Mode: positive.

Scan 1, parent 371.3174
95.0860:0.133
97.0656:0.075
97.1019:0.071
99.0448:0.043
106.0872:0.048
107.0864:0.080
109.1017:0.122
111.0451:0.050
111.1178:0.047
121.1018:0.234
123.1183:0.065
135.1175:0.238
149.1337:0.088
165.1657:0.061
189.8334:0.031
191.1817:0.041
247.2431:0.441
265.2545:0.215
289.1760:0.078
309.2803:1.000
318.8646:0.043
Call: C22H43O4+; most likely C22H42O4 as [M+H]+. No structure assigned. Class: Fatty Acyls. (p = 0.98). tR 11.2 min.
Chance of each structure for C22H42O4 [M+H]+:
2-(2-hydroxyethoxy)ethyl (Z)-octadec-9-enoate, CCCCCCCCC=CCCCCCCCC(=O)OCCOCCO (48%)
other (52%)

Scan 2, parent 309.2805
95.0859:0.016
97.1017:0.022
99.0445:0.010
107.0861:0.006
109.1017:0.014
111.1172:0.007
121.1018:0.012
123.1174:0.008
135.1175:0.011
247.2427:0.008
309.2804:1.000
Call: Composition C20H37O2+; not identified further. (p = 1.00). tR 11.2 min.

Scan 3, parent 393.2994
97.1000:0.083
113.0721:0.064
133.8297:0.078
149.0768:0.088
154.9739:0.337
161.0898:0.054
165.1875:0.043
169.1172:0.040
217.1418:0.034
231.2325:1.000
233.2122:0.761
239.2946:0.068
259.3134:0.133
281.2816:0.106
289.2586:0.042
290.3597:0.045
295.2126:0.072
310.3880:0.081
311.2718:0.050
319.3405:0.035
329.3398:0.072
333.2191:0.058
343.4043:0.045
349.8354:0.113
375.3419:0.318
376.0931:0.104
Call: C22H42NaO4+; most likely C22H42O4 as [M+Na]+. No structure assigned. Class: Fatty Acyls. Another ion of the same compound would help confirm this. (p = 0.93). tR 11.2 min.

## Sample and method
Species: Homo sapiens
Acquired on: LTQ Orbitrap Velos
Study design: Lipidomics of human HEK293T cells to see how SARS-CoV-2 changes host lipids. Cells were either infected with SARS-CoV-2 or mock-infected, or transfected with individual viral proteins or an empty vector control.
Time: 48 h
Material: cells
Strain: HEK293T
Dataset: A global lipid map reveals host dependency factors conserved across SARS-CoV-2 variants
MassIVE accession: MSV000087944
